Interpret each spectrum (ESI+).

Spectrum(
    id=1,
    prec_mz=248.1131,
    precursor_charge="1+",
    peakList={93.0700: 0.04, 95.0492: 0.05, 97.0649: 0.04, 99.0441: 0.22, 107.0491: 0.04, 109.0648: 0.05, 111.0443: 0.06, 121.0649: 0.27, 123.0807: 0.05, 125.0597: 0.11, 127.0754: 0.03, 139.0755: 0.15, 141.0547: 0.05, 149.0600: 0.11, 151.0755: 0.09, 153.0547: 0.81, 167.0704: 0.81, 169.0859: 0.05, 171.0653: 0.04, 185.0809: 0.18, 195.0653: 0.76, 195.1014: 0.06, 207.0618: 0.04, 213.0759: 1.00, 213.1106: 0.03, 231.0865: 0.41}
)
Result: Ion C10H18NO6+, likely [M+NH4]+ of C10H14O6; structure open. Estimated probability 0.99. Retention 2.7 min.
Fragment ions: 231.0865 = C10H15O6+ (loss of NH3); 213.0759 = C10H13O5+ (loss of H2O + NH3); 195.0653 = C10H11O4+ (loss of 2 H2O + NH3); 185.0809 = C9H13O4+ (loss of CH5NO2); 169.0859 = C9H13O3+ (loss of CH5NO3); 167.0704 = C9H11O3+ (loss of CH7NO3); 153.0547 = C8H9O3+ (loss of C2H9NO3); 151.0755 = C9H11O2+ (loss of CH7NO4); 149.0600 = C9H9O2+ (loss of CH9NO4); 141.0547 = C7H9O3+ (loss of C3H9NO3); 139.0755 = C8H11O2+ (loss of C2H7NO4); 125.0597 = C7H9O2+ (loss of C3H9NO4); 121.0649 = C8H9O+ (loss of C2H9NO5); 111.0443 = C6H7O2+ (loss of C4H11NO4); 109.0648 = C7H9O+ (loss of C3H9NO5); 107.0491 = C7H7O+ (loss of C3H11NO5); 99.0441 = C5H7O2+ (loss of C5H11NO4); 95.0492 = C6H7O+ (loss of C4H11NO5); 93.0700 = C7H9+ (loss of C3H9NO6)

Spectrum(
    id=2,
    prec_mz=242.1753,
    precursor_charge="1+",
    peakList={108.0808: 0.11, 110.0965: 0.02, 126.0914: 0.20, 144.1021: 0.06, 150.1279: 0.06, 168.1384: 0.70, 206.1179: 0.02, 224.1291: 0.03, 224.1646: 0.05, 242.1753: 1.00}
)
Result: Ion C13H24NO3+, likely [M+H]+ of C13H23NO3; structure open. Estimated probability 0.94. Retention 2.0 min.
Fragment ions: 242.1753 = C13H24NO3+ (precursor); 224.1646 = C13H22NO2+ (loss of H2O); 168.1384 = C10H18NO+ (loss of C3H6O2); 150.1279 = C10H16N+ (loss of C3H8O3); 144.1021 = C7H14NO2+ (loss of C6H10O); 126.0914 = C7H12NO+ (loss of C6H12O2); 108.0808 = C7H10N+ (loss of C6H14O3)

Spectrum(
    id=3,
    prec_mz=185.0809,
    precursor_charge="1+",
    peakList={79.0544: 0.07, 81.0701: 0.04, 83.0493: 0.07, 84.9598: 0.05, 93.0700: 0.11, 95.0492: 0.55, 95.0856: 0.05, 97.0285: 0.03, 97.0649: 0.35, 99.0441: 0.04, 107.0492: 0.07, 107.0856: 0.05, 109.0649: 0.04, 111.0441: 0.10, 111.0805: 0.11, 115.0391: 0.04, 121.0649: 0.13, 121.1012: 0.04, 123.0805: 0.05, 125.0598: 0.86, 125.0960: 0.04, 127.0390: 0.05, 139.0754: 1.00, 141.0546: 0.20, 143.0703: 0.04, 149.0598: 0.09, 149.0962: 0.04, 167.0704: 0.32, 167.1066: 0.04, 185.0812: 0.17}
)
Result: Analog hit: Hydroxyphenyllactic acid | O=C(O)C(O)Cc1ccc(O)cc1 | [M+H]+ | delta +2.0157 | +H2. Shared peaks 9, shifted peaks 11. Formula C9H12O4, [M+H]+. The scaffold is a hypothesis. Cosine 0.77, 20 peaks. Co-elutes with scan 1, which gives this ion as a fragment: possibly formed in the source. Retention 2.7 min.
Fragment ions: 185.0812 = C9H13O4+ (precursor); 167.0704 = C9H11O3+ (loss of H2O); 149.0598 = C9H9O2+ (loss of 2 H2O); 139.0754 = C8H11O2+ (loss of CH2O2); 125.0598 = C7H9O2+ (loss of C2H4O2); 121.0649 = C8H9O+ (loss of CH2O2 + H2O); 111.0805 = C7H11O+ (loss of C2H2O3); 109.0649 = C7H9O+ (loss of C2H4O3); 107.0492 = C7H7O+ (loss of C2H6O3); 97.0649 = C6H9O+ (loss of C3H4O3); 95.0856 = C7H11+ (loss of C2H2O4); 95.0492 = C6H7O+ (loss of C3H6O3); 93.0700 = C7H9+ (loss of C2H4O4); 81.0701 = C6H9+ (loss of C3H4O4); 79.0544 = C6H7+ (loss of C3H6O4)

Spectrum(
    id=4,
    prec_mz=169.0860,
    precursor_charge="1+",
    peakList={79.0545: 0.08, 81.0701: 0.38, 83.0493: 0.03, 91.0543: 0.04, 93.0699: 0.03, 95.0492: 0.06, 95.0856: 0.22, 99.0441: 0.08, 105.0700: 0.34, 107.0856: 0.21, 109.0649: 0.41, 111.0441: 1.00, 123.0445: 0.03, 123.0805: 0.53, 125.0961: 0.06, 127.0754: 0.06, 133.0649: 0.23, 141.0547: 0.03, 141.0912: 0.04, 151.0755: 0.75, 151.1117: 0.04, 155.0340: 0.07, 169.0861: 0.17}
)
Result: Level 3: related to the [M+H]+ ion of Terrein, CC=CC1=CC(=O)C(O)C1O, with +CH2 (+14.0157 Da). 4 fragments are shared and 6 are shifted. Likely C9H12O3, observed as [M+H]+. The link is tentative. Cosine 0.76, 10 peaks. Retention 2.8 min.
Fragment ions: 169.0861 = C9H13O3+ (precursor); 151.0755 = C9H11O2+ (loss of H2O); 141.0912 = C8H13O2+ (loss of CO); 133.0649 = C9H9O+ (loss of 2 H2O); 127.0754 = C7H11O2+ (loss of C2H2O); 111.0441 = C6H7O2+ (loss of C3H6O); 109.0649 = C7H9O+ (loss of C2H4O2); 107.0856 = C8H11+ (loss of CH2O3); 105.0700 = C8H9+ (loss of CH2O2 + H2O); 95.0856 = C7H11+ (loss of C2H2O3); 95.0492 = C6H7O+ (loss of C3H6O2); 93.0699 = C7H9+ (loss of C2H4O3); 91.0543 = C7H7+ (loss of C2H6O3); 81.0701 = C6H9+ (loss of C3H4O3); 79.0545 = C6H7+ (loss of C3H6O3)

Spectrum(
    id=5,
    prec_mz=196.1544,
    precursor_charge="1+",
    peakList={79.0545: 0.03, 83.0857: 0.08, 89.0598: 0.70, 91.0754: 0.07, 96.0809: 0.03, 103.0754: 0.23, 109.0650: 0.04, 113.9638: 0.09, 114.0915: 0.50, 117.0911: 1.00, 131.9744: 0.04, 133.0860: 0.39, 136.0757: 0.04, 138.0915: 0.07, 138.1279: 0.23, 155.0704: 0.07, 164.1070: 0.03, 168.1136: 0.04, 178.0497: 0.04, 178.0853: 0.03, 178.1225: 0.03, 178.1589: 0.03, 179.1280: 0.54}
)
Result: Composition C8H22NO4+; not identified further. Likely class: Organooxygen compounds. Estimated probability 1.00. Retention 2.9 min.
Fragment ions: 179.1280 = C8H19O4+ (loss of NH3); 117.0911 = C6H13O2+ (loss of C2H9NO2); 103.0754 = C5H11O2+ (loss of C3H11NO2); 91.0754 = C4H11O2+ (loss of C4H11NO2); 89.0598 = C4H9O2+ (loss of C4H13NO2); 83.0857 = C6H11+ (loss of C2H11NO4)

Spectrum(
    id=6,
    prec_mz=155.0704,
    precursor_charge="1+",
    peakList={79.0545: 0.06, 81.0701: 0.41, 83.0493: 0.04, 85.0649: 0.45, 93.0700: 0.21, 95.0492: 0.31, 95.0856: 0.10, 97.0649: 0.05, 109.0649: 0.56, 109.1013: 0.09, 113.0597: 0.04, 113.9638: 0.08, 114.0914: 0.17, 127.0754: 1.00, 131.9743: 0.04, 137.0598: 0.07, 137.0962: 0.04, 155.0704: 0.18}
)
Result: Composition C8H11O3+; not identified further. Estimated probability 1.00. Retention 2.4 min.
Fragment ions: 155.0704 = C8H11O3+ (precursor); 137.0598 = C8H9O2+ (loss of H2O); 127.0754 = C7H11O2+ (loss of CO); 113.0597 = C6H9O2+ (loss of C2H2O); 109.0649 = C7H9O+ (loss of CH2O2); 97.0649 = C6H9O+ (loss of C2H2O2); 95.0492 = C6H7O+ (loss of C2H4O2); 93.0700 = C7H9+ (loss of CH2O3); 85.0649 = C5H9O+ (loss of C3H2O2); 83.0493 = C5H7O+ (loss of C3H4O2); 81.0701 = C6H9+ (loss of C2H2O3); 79.0545 = C6H7+ (loss of C2H4O3)

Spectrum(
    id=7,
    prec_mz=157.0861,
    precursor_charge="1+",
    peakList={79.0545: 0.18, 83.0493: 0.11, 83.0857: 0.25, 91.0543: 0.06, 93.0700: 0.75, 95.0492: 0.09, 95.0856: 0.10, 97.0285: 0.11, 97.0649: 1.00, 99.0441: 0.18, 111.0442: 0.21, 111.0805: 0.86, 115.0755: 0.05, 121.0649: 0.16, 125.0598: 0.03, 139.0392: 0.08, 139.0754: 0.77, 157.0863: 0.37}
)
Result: Ion C8H13O3+, likely [M+H]+ of C8H12O3; structure open. Estimated probability 0.90. Retention 2.7 min.
Fragment ions: 157.0863 = C8H13O3+ (precursor); 139.0754 = C8H11O2+ (loss of H2O); 121.0649 = C8H9O+ (loss of 2 H2O); 115.0755 = C6H11O2+ (loss of C2H2O); 111.0805 = C7H11O+ (loss of CH2O2); 111.0442 = C6H7O2+ (loss of C2H6O); 99.0441 = C5H7O2+ (loss of C3H6O); 97.0649 = C6H9O+ (loss of C2H4O2); 97.0285 = C5H5O2+ (loss of C3H8O); 95.0856 = C7H11+ (loss of CH2O3); 95.0492 = C6H7O+ (loss of C2H6O2); 93.0700 = C7H9+ (loss of CH2O2 + H2O); 91.0543 = C7H7+ (loss of CH6O3); 83.0857 = C6H11+ (loss of C2H2O3); 83.0493 = C5H7O+ (loss of C3H6O2); 79.0545 = C6H7+ (loss of C2H6O3)
Ranked candidates for C8H12O3 [M+H]+: 0.14 4-(3-oxobutyl)oxolan-2-one, CC(=O)CCC1COC(=O)C1; 0.07 5-(3-oxobutyl)oxolan-2-one, CC(=O)CCC1CCC(=O)O1; 0.06 5,5-dimethyl-3,3a,6,6a-tetrahydrofuro[3,2-b]furan-2-one, CC1(C)CC2OC(=O)CC2O1; 0.73 not listed

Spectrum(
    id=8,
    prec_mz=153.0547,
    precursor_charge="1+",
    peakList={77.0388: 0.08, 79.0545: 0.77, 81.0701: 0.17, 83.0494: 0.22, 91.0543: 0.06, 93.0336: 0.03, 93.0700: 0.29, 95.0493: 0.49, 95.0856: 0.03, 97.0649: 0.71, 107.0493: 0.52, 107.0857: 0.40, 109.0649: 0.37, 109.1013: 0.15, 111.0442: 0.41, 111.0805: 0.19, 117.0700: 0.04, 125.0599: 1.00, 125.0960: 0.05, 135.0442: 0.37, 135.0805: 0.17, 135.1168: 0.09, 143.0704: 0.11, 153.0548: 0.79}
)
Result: Composition C8H9O3+; not identified further. Estimated probability 1.00. Retention 2.1 min.
Fragment ions: 153.0548 = C8H9O3+ (precursor); 135.0442 = C8H7O2+ (loss of H2O); 125.0599 = C7H9O2+ (loss of CO); 111.0442 = C6H7O2+ (loss of C2H2O); 109.0649 = C7H9O+ (loss of CO2); 107.0493 = C7H7O+ (loss of CH2O2); 97.0649 = C6H9O+ (loss of C2O2); 95.0493 = C6H7O+ (loss of C2H2O2); 91.0543 = C7H7+ (loss of CH2O3); 83.0494 = C5H7O+ (loss of C3H2O2); 81.0701 = C6H9+ (loss of C2O3); 79.0545 = C6H7+ (loss of C2H2O3); 77.0388 = C6H5+ (loss of C2H4O3)

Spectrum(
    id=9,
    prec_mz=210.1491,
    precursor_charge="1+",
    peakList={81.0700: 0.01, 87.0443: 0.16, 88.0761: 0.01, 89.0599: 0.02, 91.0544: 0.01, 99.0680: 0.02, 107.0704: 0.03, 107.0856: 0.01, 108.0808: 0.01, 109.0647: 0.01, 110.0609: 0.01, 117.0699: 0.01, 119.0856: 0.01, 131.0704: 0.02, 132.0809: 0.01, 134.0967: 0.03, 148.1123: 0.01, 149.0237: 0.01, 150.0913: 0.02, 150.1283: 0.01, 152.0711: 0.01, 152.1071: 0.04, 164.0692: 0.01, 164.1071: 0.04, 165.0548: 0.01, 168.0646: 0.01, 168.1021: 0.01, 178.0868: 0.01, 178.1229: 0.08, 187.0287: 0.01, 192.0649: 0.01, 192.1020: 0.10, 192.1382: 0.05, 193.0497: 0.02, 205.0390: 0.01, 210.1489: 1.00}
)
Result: Composition C12H20NO2+; not identified further. Estimated probability 0.97. Retention 2.3 min.
Fragment ions: 210.1489 = C12H20NO2+ (precursor); 192.1382 = C12H18NO+ (loss of H2O); 178.1229 = C11H16NO+ (loss of CH4O); 168.1021 = C9H14NO2+ (loss of C3H6); 164.1071 = C10H14NO+ (loss of C2H6O); 152.1071 = C9H14NO+ (loss of C3H6O); 152.0711 = C8H10NO2+ (loss of C4H10); 150.1283 = C10H16N+ (loss of C2H4O2); 150.0913 = C9H12NO+ (loss of C3H8O); 148.1123 = C10H14N+ (loss of C2H6O2); 134.0967 = C9H12N+ (loss of C3H8O2); 132.0809 = C9H10N+ (loss of C3H10O2); 119.0856 = C9H11+ (loss of C3H9NO2); 117.0699 = C9H9+ (loss of C3H11NO2); 110.0609 = C6H8NO+ (loss of C6H12O); 109.0647 = C7H9O+ (loss of C5H11NO); 108.0808 = C7H10N+ (loss of C5H10O2); 107.0856 = C8H11+ (loss of C4H9NO2); 91.0544 = C7H7+ (loss of C5H13NO2); 88.0761 = C4H10NO+ (loss of C8H10O); 87.0443 = C4H7O2+ (loss of C8H13N); 81.0700 = C6H9+ (loss of C6H11NO2)

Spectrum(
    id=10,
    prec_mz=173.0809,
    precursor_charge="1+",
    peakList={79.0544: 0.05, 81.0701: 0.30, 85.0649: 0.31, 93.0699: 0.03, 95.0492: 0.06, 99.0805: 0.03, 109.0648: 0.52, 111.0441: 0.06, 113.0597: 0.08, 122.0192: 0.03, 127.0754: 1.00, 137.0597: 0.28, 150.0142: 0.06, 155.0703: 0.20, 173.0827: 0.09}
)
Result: Ion C8H13O4+, likely [M+H]+ of C8H12O4; structure open. Estimated probability 0.85. Retention 3.0 min.
Fragment ions: 173.0827 = C8H13O4+ (precursor); 155.0703 = C8H11O3+ (loss of H2O); 137.0597 = C8H9O2+ (loss of 2 H2O); 127.0754 = C7H11O2+ (loss of CH2O2); 113.0597 = C6H9O2+ (loss of C2H4O2); 111.0441 = C6H7O2+ (loss of C2H6O2); 109.0648 = C7H9O+ (loss of CH2O2 + H2O); 95.0492 = C6H7O+ (loss of C2H6O3); 85.0649 = C5H9O+ (loss of C3H4O3); 81.0701 = C6H9+ (loss of C2H4O4); 79.0544 = C6H7+ (loss of C2H6O4)

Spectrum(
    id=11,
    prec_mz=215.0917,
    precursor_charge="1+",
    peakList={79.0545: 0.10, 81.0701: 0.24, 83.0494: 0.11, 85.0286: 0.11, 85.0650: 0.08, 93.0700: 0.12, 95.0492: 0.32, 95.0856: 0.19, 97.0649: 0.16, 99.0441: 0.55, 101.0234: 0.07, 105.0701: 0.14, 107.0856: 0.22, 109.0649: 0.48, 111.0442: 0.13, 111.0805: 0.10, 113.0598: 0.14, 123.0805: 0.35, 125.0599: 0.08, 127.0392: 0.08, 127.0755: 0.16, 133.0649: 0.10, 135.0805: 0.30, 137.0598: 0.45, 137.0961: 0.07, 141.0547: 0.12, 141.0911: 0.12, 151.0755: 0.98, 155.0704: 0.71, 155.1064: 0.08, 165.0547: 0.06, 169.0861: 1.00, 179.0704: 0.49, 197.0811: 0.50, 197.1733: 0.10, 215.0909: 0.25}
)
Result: Ion C10H15O5+, likely [M+H]+ of C10H14O5; structure open. Estimated probability 0.90. Retention 2.9 min.
Fragment ions: 215.0909 = C10H15O5+ (precursor); 197.0811 = C10H13O4+ (loss of H2O); 179.0704 = C10H11O3+ (loss of 2 H2O); 169.0861 = C9H13O3+ (loss of CH2O2); 165.0547 = C9H9O3+ (loss of CH6O2); 155.0704 = C8H11O3+ (loss of C2H4O2); 151.0755 = C9H11O2+ (loss of CH2O2 + H2O); 141.0911 = C8H13O2+ (loss of C2H2O3); 141.0547 = C7H9O3+ (loss of C3H6O2); 137.0961 = C9H13O+ (loss of CH2O4); 137.0598 = C8H9O2+ (loss of C2H6O3); 135.0805 = C9H11O+ (loss of CH4O4); 133.0649 = C9H9O+ (loss of CH6O4); 127.0755 = C7H11O2+ (loss of C3H4O3); 127.0392 = C6H7O3+ (loss of C4H8O2); 125.0599 = C7H9O2+ (loss of C3H6O3); 113.0598 = C6H9O2+ (loss of C4H6O3); 111.0805 = C7H11O+ (loss of C3H4O4); 111.0442 = C6H7O2+ (loss of C4H8O3); 109.0649 = C7H9O+ (loss of C3H6O4); 107.0856 = C8H11+ (loss of C2H4O5); 105.0701 = C8H9+ (loss of C2H6O5); 101.0234 = C4H5O3+ (loss of C6H10O2); 99.0441 = C5H7O2+ (loss of C5H8O3); 97.0649 = C6H9O+ (loss of C4H6O4); 95.0856 = C7H11+ (loss of C3H4O5); 95.0492 = C6H7O+ (loss of C4H8O4); 93.0700 = C7H9+ (loss of C3H6O5); 85.0650 = C5H9O+ (loss of C5H6O4); 85.0286 = C4H5O2+ (loss of C6H10O3); 83.0494 = C5H7O+ (loss of C5H8O4); 81.0701 = C6H9+ (loss of C4H6O5); 79.0545 = C6H7+ (loss of C4H8O5)

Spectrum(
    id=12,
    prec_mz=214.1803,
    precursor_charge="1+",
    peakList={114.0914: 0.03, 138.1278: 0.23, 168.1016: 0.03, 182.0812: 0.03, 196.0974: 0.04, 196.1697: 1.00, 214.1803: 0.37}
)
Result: Ion C12H24NO2+, likely [M+H]+ of C12H23NO2; structure open. Estimated probability 0.94. Retention 2.7 min.
Fragment ions: 214.1803 = C12H24NO2+ (precursor); 196.1697 = C12H22NO+ (loss of H2O); 138.1278 = C9H16N+ (loss of C3H8O2)

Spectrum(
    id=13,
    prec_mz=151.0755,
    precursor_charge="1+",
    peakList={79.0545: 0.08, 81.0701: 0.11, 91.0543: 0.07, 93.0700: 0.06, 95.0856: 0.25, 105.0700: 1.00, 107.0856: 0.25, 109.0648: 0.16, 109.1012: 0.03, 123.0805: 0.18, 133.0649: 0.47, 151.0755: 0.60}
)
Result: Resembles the [M+H-H2O]+ spectrum of 3,4-dihydroxyphenylglycol (OCC(O)c1ccc(O)c(O)c1, m/z 153.0546); the precursor differs by +CH2 -O. (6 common, 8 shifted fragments) That gives C9H11O2+. The scaffold is a hypothesis. Retention 2.8 min.
Fragment ions: 151.0755 = C9H11O2+ (precursor); 133.0649 = C9H9O+ (loss of H2O); 109.0648 = C7H9O+ (loss of C2H2O); 107.0856 = C8H11+ (loss of CO2); 105.0700 = C8H9+ (loss of CH2O2); 95.0856 = C7H11+ (loss of C2O2); 93.0700 = C7H9+ (loss of C2H2O2); 91.0543 = C7H7+ (loss of C2H4O2); 81.0701 = C6H9+ (loss of C3H2O2); 79.0545 = C6H7+ (loss of C3H4O2)

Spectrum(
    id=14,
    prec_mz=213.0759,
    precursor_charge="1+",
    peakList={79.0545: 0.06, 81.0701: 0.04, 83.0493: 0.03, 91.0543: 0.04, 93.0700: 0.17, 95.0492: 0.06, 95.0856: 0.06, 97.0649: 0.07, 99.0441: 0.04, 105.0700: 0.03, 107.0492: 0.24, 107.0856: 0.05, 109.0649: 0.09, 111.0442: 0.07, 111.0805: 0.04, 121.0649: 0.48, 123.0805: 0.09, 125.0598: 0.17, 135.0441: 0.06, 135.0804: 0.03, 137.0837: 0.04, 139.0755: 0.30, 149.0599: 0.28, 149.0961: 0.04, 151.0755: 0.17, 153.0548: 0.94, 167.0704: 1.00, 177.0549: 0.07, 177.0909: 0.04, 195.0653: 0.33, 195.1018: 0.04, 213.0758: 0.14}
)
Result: Level 3: related to the [M+H]+ ion of Hydroxyphenyllactic acid, O=C(O)C(O)Cc1ccc(O)cc1, with +CH2O (+30.0106 Da). 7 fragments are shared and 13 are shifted. Likely C10H12O5, observed as [M+H]+. The link is tentative. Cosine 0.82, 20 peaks. Retention 2.6 min.
Fragment ions: 213.0758 = C10H13O5+ (precursor); 195.0653 = C10H11O4+ (loss of H2O); 177.0549 = C10H9O3+ (loss of 2 H2O); 167.0704 = C9H11O3+ (loss of CH2O2); 153.0548 = C8H9O3+ (loss of C2H4O2); 149.0599 = C9H9O2+ (loss of CH2O2 + H2O); 139.0755 = C8H11O2+ (loss of C2H2O3); 135.0441 = C8H7O2+ (loss of C2H6O3); 125.0598 = C7H9O2+ (loss of C3H4O3); 121.0649 = C8H9O+ (loss of C2H4O4); 111.0805 = C7H11O+ (loss of C3H2O4); 109.0649 = C7H9O+ (loss of C3H4O4); 107.0492 = C7H7O+ (loss of C3H6O4); 97.0649 = C6H9O+ (loss of C4H4O4); 95.0856 = C7H11+ (loss of C3H2O5); 95.0492 = C6H7O+ (loss of C4H6O4); 93.0700 = C7H9+ (loss of C3H4O5); 91.0543 = C7H7+ (loss of C3H6O5); 81.0701 = C6H9+ (loss of C4H4O5); 79.0545 = C6H7+ (loss of C4H6O5)

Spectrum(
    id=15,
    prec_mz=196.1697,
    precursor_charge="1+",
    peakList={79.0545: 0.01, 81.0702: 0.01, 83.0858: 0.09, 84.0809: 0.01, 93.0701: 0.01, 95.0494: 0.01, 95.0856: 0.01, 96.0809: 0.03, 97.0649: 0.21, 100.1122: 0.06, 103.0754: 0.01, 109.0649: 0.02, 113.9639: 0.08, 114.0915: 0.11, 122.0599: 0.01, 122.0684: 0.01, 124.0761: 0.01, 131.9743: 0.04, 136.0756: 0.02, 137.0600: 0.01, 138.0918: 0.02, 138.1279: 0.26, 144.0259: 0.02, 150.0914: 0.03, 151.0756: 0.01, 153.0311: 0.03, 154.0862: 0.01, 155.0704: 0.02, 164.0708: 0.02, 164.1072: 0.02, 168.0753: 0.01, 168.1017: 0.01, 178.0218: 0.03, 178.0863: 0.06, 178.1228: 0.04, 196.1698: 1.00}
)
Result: Composition C12H22NO+; not identified further. Estimated probability 0.98. Retention 2.4 min.
Fragment ions: 196.1698 = C12H22NO+ (precursor); 138.1279 = C9H16N+ (loss of C3H6O); 138.0918 = C8H12NO+ (loss of C4H10); 114.0915 = C6H12NO+ (loss of C6H10); 109.0649 = C7H9O+ (loss of C5H13N); 100.1122 = C6H14N+ (loss of C6H8O); 97.0649 = C6H9O+ (loss of C6H13N); 96.0809 = C6H10N+ (loss of C6H12O); 83.0858 = C6H11+ (loss of C6H11NO); 81.0702 = C6H9+ (loss of C6H13NO); 79.0545 = C6H7+ (loss of C6H15NO)

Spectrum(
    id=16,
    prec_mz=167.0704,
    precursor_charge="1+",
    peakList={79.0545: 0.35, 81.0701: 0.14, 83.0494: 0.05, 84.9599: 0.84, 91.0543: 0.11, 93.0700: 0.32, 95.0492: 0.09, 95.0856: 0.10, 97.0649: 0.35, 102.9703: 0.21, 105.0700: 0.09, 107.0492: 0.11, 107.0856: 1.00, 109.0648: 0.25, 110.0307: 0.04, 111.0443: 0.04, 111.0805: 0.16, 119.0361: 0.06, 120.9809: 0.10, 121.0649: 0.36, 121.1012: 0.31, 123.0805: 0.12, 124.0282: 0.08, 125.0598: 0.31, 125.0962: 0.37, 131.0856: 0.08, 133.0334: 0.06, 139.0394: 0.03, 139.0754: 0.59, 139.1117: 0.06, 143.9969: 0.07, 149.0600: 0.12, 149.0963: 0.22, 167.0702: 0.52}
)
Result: Composition C9H11O3+; not identified further. Estimated probability 1.00. Retention 3.0 min.
Fragment ions: 167.0702 = C9H11O3+ (precursor); 149.0600 = C9H9O2+ (loss of H2O); 139.0754 = C8H11O2+ (loss of CO); 125.0598 = C7H9O2+ (loss of C2H2O); 121.0649 = C8H9O+ (loss of CH2O2); 111.0805 = C7H11O+ (loss of C2O2); 109.0648 = C7H9O+ (loss of C2H2O2); 107.0492 = C7H7O+ (loss of C2H4O2); 105.0700 = C8H9+ (loss of CH2O3); 97.0649 = C6H9O+ (loss of C3H2O2); 95.0856 = C7H11+ (loss of C2O3); 95.0492 = C6H7O+ (loss of C3H4O2); 93.0700 = C7H9+ (loss of C2H2O3); 91.0543 = C7H7+ (loss of C2H4O3); 83.0494 = C5H7O+ (loss of C4H4O2); 81.0701 = C6H9+ (loss of C3H2O3); 79.0545 = C6H7+ (loss of C3H4O3)

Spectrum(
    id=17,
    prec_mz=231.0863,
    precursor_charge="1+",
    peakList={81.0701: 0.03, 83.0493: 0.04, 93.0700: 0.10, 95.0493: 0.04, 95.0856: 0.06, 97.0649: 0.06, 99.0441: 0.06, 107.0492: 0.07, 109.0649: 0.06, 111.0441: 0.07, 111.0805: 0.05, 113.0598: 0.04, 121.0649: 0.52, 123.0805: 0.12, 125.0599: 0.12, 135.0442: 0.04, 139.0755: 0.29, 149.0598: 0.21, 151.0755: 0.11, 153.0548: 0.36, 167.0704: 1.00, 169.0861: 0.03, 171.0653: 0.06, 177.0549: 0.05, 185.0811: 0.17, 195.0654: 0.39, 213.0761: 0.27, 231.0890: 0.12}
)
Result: Composition C10H15O6+; not identified further. Estimated probability 1.00. Retention 2.6 min.
Fragment ions: 231.0890 = C10H15O6+ (precursor); 213.0761 = C10H13O5+ (loss of H2O); 195.0654 = C10H11O4+ (loss of 2 H2O); 185.0811 = C9H13O4+ (loss of CH2O2); 177.0549 = C10H9O3+ (loss of 3 H2O); 171.0653 = C8H11O4+ (loss of C2H4O2); 167.0704 = C9H11O3+ (loss of CH2O2 + H2O); 153.0548 = C8H9O3+ (loss of C2H6O3); 151.0755 = C9H11O2+ (loss of CH4O4); 149.0598 = C9H9O2+ (loss of CH6O4); 139.0755 = C8H11O2+ (loss of C2H4O4); 125.0599 = C7H9O2+ (loss of C3H6O4); 121.0649 = C8H9O+ (loss of C2H6O5); 111.0805 = C7H11O+ (loss of C3H4O5); 111.0441 = C6H7O2+ (loss of C4H8O4); 109.0649 = C7H9O+ (loss of C3H6O5); 107.0492 = C7H7O+ (loss of C3H8O5); 99.0441 = C5H7O2+ (loss of C5H8O4); 97.0649 = C6H9O+ (loss of C4H6O5); 95.0856 = C7H11+ (loss of C3H4O6); 93.0700 = C7H9+ (loss of C3H6O6)

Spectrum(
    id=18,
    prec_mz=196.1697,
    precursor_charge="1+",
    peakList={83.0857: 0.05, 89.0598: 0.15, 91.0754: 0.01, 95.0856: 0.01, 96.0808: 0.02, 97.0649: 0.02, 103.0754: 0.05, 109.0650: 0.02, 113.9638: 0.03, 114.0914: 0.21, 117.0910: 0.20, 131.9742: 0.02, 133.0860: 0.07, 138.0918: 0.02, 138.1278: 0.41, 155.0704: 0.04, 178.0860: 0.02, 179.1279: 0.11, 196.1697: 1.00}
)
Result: Composition C12H22NO+; not identified further. Estimated probability 0.94. Retention 2.8 min.
Fragment ions: 196.1697 = C12H22NO+ (precursor); 138.1278 = C9H16N+ (loss of C3H6O); 114.0914 = C6H12NO+ (loss of C6H10); 109.0650 = C7H9O+ (loss of C5H13N); 97.0649 = C6H9O+ (loss of C6H13N); 83.0857 = C6H11+ (loss of C6H11NO)

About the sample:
Source given for the study: environmental samples
MS platform: Q Exactive
Study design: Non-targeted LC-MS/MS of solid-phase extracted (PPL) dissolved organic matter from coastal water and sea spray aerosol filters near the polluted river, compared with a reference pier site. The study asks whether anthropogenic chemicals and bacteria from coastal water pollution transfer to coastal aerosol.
Material: aerosol filter extract
Title: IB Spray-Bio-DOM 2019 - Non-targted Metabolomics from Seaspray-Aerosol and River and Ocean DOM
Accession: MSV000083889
